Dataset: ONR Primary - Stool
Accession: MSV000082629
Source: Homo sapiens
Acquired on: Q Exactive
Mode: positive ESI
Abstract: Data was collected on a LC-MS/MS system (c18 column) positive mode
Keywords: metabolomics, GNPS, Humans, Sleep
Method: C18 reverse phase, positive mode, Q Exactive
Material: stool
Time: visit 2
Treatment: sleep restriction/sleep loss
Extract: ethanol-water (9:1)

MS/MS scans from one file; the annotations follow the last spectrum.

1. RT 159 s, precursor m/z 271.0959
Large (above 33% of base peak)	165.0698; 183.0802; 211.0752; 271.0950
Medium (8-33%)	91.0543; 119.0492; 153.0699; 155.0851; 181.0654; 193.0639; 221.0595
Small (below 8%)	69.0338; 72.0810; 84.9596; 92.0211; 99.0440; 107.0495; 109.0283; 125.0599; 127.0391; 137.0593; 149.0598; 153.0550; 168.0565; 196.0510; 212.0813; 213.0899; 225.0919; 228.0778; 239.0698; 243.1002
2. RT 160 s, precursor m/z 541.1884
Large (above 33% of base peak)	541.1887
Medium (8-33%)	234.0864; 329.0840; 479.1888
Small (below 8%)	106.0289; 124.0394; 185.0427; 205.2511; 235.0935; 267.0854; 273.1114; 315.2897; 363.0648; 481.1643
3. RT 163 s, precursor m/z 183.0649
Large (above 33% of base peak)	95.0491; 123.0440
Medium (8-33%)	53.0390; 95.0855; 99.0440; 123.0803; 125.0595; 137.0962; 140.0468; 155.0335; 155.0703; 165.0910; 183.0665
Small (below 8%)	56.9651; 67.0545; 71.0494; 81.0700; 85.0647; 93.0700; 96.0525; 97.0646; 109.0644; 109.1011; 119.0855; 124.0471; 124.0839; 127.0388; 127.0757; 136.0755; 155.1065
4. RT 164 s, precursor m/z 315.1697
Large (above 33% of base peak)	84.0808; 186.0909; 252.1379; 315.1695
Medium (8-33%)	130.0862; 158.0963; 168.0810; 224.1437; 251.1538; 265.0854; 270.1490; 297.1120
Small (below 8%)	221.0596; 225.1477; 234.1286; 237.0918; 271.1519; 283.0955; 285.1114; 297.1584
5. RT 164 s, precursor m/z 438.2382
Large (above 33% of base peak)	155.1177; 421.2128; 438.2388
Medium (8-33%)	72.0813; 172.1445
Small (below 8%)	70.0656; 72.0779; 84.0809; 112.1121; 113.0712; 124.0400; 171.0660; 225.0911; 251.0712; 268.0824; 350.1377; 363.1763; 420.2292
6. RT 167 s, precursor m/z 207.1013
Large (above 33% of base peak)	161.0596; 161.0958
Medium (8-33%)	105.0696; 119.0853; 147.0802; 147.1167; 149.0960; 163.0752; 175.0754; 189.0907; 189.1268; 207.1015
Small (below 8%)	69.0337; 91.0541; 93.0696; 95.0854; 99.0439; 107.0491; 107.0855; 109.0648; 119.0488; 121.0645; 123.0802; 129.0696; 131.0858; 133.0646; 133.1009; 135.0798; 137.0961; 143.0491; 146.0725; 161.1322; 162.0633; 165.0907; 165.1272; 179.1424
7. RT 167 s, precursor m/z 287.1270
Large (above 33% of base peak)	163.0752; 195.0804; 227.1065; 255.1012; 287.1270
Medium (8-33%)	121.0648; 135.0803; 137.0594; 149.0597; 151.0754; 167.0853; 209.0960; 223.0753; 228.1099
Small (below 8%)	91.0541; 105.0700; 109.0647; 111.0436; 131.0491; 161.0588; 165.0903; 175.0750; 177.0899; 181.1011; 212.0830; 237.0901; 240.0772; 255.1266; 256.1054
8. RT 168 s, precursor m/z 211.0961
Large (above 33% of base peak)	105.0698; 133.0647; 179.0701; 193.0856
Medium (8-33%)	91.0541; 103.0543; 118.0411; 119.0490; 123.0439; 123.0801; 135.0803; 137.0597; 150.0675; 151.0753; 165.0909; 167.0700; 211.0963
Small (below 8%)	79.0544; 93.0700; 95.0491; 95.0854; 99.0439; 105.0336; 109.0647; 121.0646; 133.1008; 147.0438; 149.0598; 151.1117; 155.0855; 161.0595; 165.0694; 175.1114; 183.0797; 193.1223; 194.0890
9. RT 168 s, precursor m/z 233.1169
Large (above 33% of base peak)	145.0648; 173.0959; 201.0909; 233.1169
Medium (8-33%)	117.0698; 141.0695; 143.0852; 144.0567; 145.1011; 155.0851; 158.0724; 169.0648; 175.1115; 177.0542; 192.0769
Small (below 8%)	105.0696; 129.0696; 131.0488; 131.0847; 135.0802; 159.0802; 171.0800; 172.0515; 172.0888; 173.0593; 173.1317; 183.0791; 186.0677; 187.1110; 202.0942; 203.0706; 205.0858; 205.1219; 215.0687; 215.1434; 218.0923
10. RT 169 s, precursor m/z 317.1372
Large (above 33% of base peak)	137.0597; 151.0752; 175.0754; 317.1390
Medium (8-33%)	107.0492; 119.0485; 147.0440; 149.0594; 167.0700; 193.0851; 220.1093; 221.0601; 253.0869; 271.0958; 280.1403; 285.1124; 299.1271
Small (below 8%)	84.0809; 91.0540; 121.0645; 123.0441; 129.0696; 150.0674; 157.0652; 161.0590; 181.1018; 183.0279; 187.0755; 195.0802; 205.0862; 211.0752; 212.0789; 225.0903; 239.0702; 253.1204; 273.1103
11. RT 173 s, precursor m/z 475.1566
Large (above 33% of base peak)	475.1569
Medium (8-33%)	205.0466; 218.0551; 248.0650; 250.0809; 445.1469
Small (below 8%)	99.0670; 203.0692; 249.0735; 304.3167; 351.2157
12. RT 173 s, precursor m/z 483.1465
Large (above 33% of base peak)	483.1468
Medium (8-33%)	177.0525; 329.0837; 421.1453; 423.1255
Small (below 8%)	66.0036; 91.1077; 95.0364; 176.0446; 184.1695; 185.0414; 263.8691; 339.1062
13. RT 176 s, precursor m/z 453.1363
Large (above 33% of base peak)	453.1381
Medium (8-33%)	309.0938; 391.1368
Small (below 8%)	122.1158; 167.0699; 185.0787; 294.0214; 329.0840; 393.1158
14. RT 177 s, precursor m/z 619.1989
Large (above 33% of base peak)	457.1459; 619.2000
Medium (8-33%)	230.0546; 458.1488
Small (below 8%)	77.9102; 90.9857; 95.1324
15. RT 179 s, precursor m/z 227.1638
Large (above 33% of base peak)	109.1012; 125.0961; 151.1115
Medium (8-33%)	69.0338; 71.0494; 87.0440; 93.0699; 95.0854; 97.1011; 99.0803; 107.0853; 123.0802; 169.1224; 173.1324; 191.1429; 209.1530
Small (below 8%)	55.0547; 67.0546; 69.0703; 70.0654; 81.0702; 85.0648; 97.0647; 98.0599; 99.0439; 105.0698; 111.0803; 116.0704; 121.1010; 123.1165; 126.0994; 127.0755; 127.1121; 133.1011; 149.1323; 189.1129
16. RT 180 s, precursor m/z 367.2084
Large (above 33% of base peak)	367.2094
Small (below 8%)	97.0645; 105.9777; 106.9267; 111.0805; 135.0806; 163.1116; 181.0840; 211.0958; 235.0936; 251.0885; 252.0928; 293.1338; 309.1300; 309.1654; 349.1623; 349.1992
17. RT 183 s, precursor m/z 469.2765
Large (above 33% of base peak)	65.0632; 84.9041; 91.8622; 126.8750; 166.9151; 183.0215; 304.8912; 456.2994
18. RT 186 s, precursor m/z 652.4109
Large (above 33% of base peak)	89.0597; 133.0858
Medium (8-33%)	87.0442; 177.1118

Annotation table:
1 (271.0959): Ion formula C16H15O4+; adduct and structure open. Class: Stilbenes.
Peak assignments: 271.0950 C16H15O4+ (precursor); 239.0698 C15H11O3+ (loss of CH4O); 225.0919 C15H13O2+ (loss of CH2O2); 221.0595 C15H9O2+ (loss of CH6O2); 211.0752 C14H11O2+ (loss of C2H4O2); 193.0639 C14H9O+ (loss of C2H6O3); 183.0802 C13H11O+ (loss of C3H4O3); 181.0654 C13H9O+ (loss of C3H6O3); 165.0698 C13H9+; 155.0851 C12H11+; 153.0699 C12H9+; 153.0550 C8H9O3+; 149.0598 C9H9O2+; 137.0593 C8H9O2+; 127.0391 C6H7O3+; 125.0599 C7H9O2+; 119.0492 C8H7O+; 109.0283 C6H5O2+; 107.0495 C7H7O+; 99.0440 C5H7O2+; 91.0543 C7H7+; 69.0338 C4H5O+
2 (541.1884): C23H34NaO13+; most likely C23H34O13 as [M+Na]+. No structure assigned. Class: Saccharolipids.
Ranked candidates for C23H34O13 [M+Na]+: COc1cc(CCCO)cc(OC)c1OC1OC(COC(=O)CC(C)(O)CC(=O)O)C(O)C(O)C1O (in silico) (0.17); other (0.83)
Peak assignments: 541.1887 C23H34NaO13+ (precursor); 479.1888 C22H32NaO10+ (loss of CH2O3); 329.0840 C12H18NaO9+; 273.1114 C16H17O4+; 267.0854 C13H15O6+; 235.0935 C11H16NaO4+; 234.0864 C11H15NaO4+•; 185.0427 C6H10NaO5+
3 (183.0649): Ion formula C9H11O4+; adduct and structure open. Class: Phenols.
Peak assignments: 183.0665 C9H11O4+ (precursor); 155.0703 C8H11O3+ (loss of CO); 155.0335 C7H7O4+ (loss of C2H4); 140.0468 C7H8O3+•; 127.0388 C6H7O3+ (loss of C3H4O); 125.0595 C7H9O2+ (loss of C2H2O2); 123.0440 C7H7O2+ (loss of C2H4O2); 109.0644 C7H9O+ (loss of C2H2O3); 99.0440 C5H7O2+ (loss of C4H4O2); 97.0646 C6H9O+ (loss of C3H2O3); 95.0855 C7H11+ (loss of C2O4); 95.0491 C6H7O+ (loss of C3H4O3); 67.0545 C5H7+; 53.0390 C4H5+
4 (315.1697): Ion formula C18H23N2O3+; adduct and structure open.
Peak assignments: 315.1695 C18H23N2O3+ (precursor); 270.1490 C17H20NO2+ (loss of CH3NO); 252.1379 C17H18NO+ (loss of CH5NO2); 251.1538 C17H19N2+ (loss of CH2O2 + H2O); 224.1437 C16H18N+ (loss of C2H5NO3); 186.0909 C12H12NO+; 168.0810 C12H10N+; 158.0963 C11H12N+; 130.0862 C6H12NO2+; 84.0808 C5H10N+
5 (438.2382): C25H31N3O4, [M+H]+: Lunarine or an isomer (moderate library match). O=C1CCC23C=CC(O)=NCCCCNCCCN=C(O)C=Cc4ccc(c2c4)OC3C1.
Peak assignments: 438.2388 C25H32N3O4+ (precursor); 421.2128 C25H29N2O4+ (loss of NH3); 420.2292 C25H30N3O3+ (loss of H2O); 350.1377 C21H20NO4+ (loss of C4H12N2); 251.0712 C16H11O3+; 225.0911 C15H13O2+; 172.1445 C8H18N3O+; 155.1177 C8H15N2O+; 113.0712 C5H9N2O+; 112.1121 C7H14N+; 84.0809 C5H10N+; 72.0813 C4H10N+; 70.0656 C4H8N+
6 (207.1013): C12H15O3+; most likely C12H14O3 as [M+H]+. No structure assigned.
Ranked candidates for C12H14O3 [M+H]+: COc1cc(CCCO)cc2ccoc12 (0.43); other (0.57)
Peak assignments: 207.1015 C12H15O3+ (precursor); 189.0907 C12H13O2+ (loss of H2O); 175.0754 C11H11O2+ (loss of CH4O); 163.0752 C10H11O2+ (loss of C2H4O); 161.0958 C11H13O+ (loss of CH2O2); 161.0596 C10H9O2+ (loss of C2H6O); 149.0960 C10H13O+ (loss of C2H2O2); 147.0802 C10H11O+ (loss of C2H4O2); 133.1009 C10H13+ (loss of C2H2O3); 131.0858 C10H11+ (loss of C2H4O3); 129.0696 C10H9+ (loss of C2H6O3); 123.0802 C8H11O+ (loss of C4H4O2); 119.0853 C9H11+ (loss of C3H4O3); 109.0648 C7H9O+ (loss of C5H6O2); 107.0855 C8H11+; 105.0696 C8H9+; 99.0439 C5H7O2+; 91.0541 C7H7+
7 (287.1270): Ion formula C17H19O4+; adduct and structure open. Class: Stilbenes.
Peak assignments: 287.1270 C17H19O4+ (precursor); 255.1012 C16H15O3+ (loss of CH4O); 227.1065 C15H15O2+ (loss of C2H4O2); 223.0753 C15H11O2+ (loss of C2H8O2); 209.0960 C15H13O+ (loss of C2H6O3); 195.0804 C14H11O+ (loss of C3H8O3); 167.0853 C13H11+; 165.0903 C10H13O2+; 163.0752 C10H11O2+; 151.0754 C9H11O2+; 149.0597 C9H9O2+; 137.0594 C8H9O2+; 135.0803 C9H11O+; 121.0648 C8H9O+
8 (211.0961): Ion formula C11H15O4+; adduct and structure open.
Peak assignments: 211.0963 C11H15O4+ (precursor); 193.0856 C11H13O3+ (loss of H2O); 179.0701 C10H11O3+ (loss of CH4O); 167.0700 C9H11O3+ (loss of C2H4O); 165.0909 C10H13O2+ (loss of CH2O2); 161.0595 C10H9O2+ (loss of CH6O2); 151.0753 C9H11O2+ (loss of C2H4O2); 150.0675 C9H10O2+•; 149.0598 C9H9O2+ (loss of C2H6O2); 147.0438 C9H7O2+ (loss of C2H8O2); 137.0597 C8H9O2+ (loss of C3H6O2); 135.0803 C9H11O+ (loss of C2H4O3); 133.1008 C10H13+ (loss of CH2O4); 133.0647 C9H9O+ (loss of C2H6O3); 123.0801 C8H11O+ (loss of C3H4O3); 123.0439 C7H7O2+ (loss of C4H8O2); 121.0646 C8H9O+ (loss of C3H6O3); 119.0490 C8H7O+ (loss of C3H8O3); 118.0411 C8H6O+•; 109.0647 C7H9O+; 105.0698 C8H9+; 105.0336 C7H5O+; 103.0543 C8H7+; 99.0439 C5H7O2+; 95.0854 C7H11+; 95.0491 C6H7O+; 93.0700 C7H9+; 91.0541 C7H7+; 79.0544 C6H7+
9 (233.1169): Ion formula C14H17O3+; adduct and structure open.
Peak assignments: 233.1169 C14H17O3+ (precursor); 205.0858 C12H13O3+ (loss of C2H4); 203.0706 C12H11O3+ (loss of C2H6); 201.0909 C13H13O2+ (loss of CH4O); 187.1110 C13H15O+ (loss of CH2O2); 177.0542 C10H9O3+ (loss of C4H8); 175.1115 C12H15O+ (loss of C2H2O2); 173.0959 C12H13O+ (loss of C2H4O2); 173.0593 C11H9O2+ (loss of C3H8O); 171.0800 C12H11O+ (loss of C2H6O2); 169.0648 C12H9O+ (loss of C2H8O2); 158.0724 C11H10O+•; 155.0851 C12H11+ (loss of C2H6O3); 145.1011 C11H13+ (loss of C3H4O3); 145.0648 C10H9O+ (loss of C4H8O2); 144.0567 C10H8O+•; 143.0852 C11H11+ (loss of C3H6O3); 141.0695 C11H9+ (loss of C3H8O3); 135.0802 C9H11O+ (loss of C5H6O2); 129.0696 C10H9+; 117.0698 C9H9+; 105.0696 C8H9+
10 (317.1372): Ion formula C18H21O5+; adduct and structure open.
Peak assignments: 317.1390 C18H21O5+ (precursor); 299.1271 C18H19O4+ (loss of H2O); 285.1124 C17H17O4+ (loss of CH4O); 271.0958 C16H15O4+ (loss of C2H6O); 239.0702 C15H11O3+ (loss of C3H10O2); 225.0903 C15H13O2+ (loss of C3H8O3); 221.0601 C15H9O2+ (loss of C3H12O3); 220.1093 C13H16O3+•; 211.0752 C14H11O2+; 205.0862 C12H13O3+; 195.0802 C14H11O+; 193.0851 C11H13O3+; 187.0755 C12H11O2+; 183.0279 C8H7O5+; 181.1018 C14H13+; 175.0754 C11H11O2+; 167.0700 C9H11O3+; 161.0590 C10H9O2+; 157.0652 C11H9O+; 151.0752 C9H11O2+; 149.0594 C9H9O2+; 147.0440 C9H7O2+; 137.0597 C8H9O2+; 129.0696 C10H9+; 123.0441 C7H7O2+; 121.0645 C8H9O+; 119.0485 C8H7O+; 107.0492 C7H7O+; 91.0540 C7H7+
11 (475.1566): C22H28NaO10+; most likely C22H28O10 as [M+Na]+. No structure assigned.
Ranked candidates for C22H28O10 [M+Na]+: COc1cc(C(O)C(CO)Oc2c(OC)cc(C(=O)CCO)cc2OC)cc(OC)c1O (in silico) (0.11); COc1cc(C(O)C(CO)Oc2c(OC)cc(C3OC3CO)cc2OC)cc(OC)c1O (in silico) (0.03); other (0.86)
Peak assignments: 475.1569 C22H28NaO10+ (precursor); 445.1469 C21H26NaO9+ (loss of CH2O); 250.0809 C11H15NaO5+•; 249.0735 C11H14NaO5+; 248.0650 C11H13NaO5+•; 218.0551 C10H11NaO4+•; 205.0466 C9H10NaO4+; 203.0692 C12H11O3+
12 (483.1465): C20H28NaO12+; most likely C20H28O12 as [M+Na]+. No structure assigned.
Ranked candidates for C20H28O12 [M+Na]+: COc1ccc(OC2OC(COC(=O)CC(C)(O)CC(=O)O)C(O)C(O)C2O)cc1OC (0.18); other (0.82)
Peak assignments: 483.1468 C20H28NaO12+ (precursor); 423.1255 C18H24NaO10+ (loss of C2H4O2); 421.1453 C19H26NaO9+ (loss of CH2O3); 339.1062 C16H19O8+; 329.0837 C12H18NaO9+; 185.0414 C6H10NaO5+; 177.0525 C8H10NaO3+; 176.0446 C8H9NaO3+•
13 (453.1363): C19H26NaO11+; most likely C19H26O11 as [M+Na]+. No structure assigned. Class: Saccharolipids.
Ranked candidates for C19H26O11 [M+Na]+: COc1ccc(OC2OC(COC(=O)CC(C)(O)CC(=O)O)C(O)C(O)C2O)cc1 (in silico) (0.21); other (0.79)
Peak assignments: 453.1381 C19H26NaO11+ (precursor); 393.1158 C17H22NaO9+ (loss of C2H4O2); 391.1368 C18H24NaO8+ (loss of CH2O3); 329.0840 C12H18NaO9+; 309.0938 C13H18NaO7+; 294.0214 C9H10O11+•; 185.0787 C7H14NaO4+; 167.0699 C9H11O3+
14 (619.1989): C28H36NaO14+; most likely C28H36O14 as [M+Na]+. No structure assigned.
Ranked candidates for C28H36O14 [M+Na]+: COc1cc(C(=O)C2COC(c3cc(OC)c(OC4OC(CO)C(O)C(O)C4O)c(OC)c3)C2CO)cc(OC)c1O (0.16); COc1cc(C=CCO)cc(OC)c1OC(CO)C(=O)c1cc(OC)c(OC2OC(CO)C(O)C(O)C2O)c(OC)c1 (in silico) (0.06); other (0.78)
Peak assignments: 619.2000 C28H36NaO14+ (precursor); 457.1459 C22H26NaO9+; 230.0546 C11H11NaO4+•
15 (227.1638): C13H23O3+; most likely C13H22O3 as [M+H]+. No structure assigned.
Peak assignments: 209.1530 C13H21O2+ (loss of H2O); 191.1429 C13H19O+ (loss of 2 H2O); 173.1324 C13H17+ (loss of 3 H2O); 169.1224 C10H17O2+ (loss of C3H6O); 151.1115 C10H15O+ (loss of C3H8O2); 149.1323 C11H17+ (loss of C2H6O3); 133.1011 C10H13+ (loss of C3H10O3); 127.1121 C8H15O+; 127.0755 C7H11O2+; 125.0961 C8H13O+; 123.1165 C9H15+; 123.0802 C8H11O+; 121.1010 C9H13+; 111.0803 C7H11O+; 109.1012 C8H13+; 107.0853 C8H11+; 99.0803 C6H11O+; 99.0439 C5H7O2+; 97.1011 C7H13+; 97.0647 C6H9O+; 95.0854 C7H11+; 93.0699 C7H9+; 87.0440 C4H7O2+; 71.0494 C4H7O+; 69.0338 C4H5O+; 67.0546 C5H7+; 55.0547 C4H7+
16 (367.2084): C18H32NaO6+; most likely C18H32O6 as [M+Na]+. No structure assigned.
Peak assignments: 367.2094 C18H32NaO6+ (precursor); 349.1992 C18H30NaO5+ (loss of H2O); 309.1300 C14H22NaO6+ (loss of C4H10); 251.0885 C11H16NaO5+; 235.0936 C11H16NaO4+; 211.0958 C11H15O4+; 181.0840 C8H14NaO3+; 163.1116 C11H15O+; 135.0806 C9H11O+; 111.0805 C7H11O+; 97.0645 C6H9O+
17 (469.2765): No confident match or formula.
18 (652.4109): Tentative: HO-PEG14-OH (C28H58O15, [M+NH4]+), OCCOCCOCCOCCOCCOCCOCCOCCOCCOCCOCCOCCOCCOCCO, or a close isomer.
Peak assignments: 177.1118 C8H17O4+; 133.0858 C6H13O3+; 89.0597 C4H9O2+; 87.0442 C4H7O2+
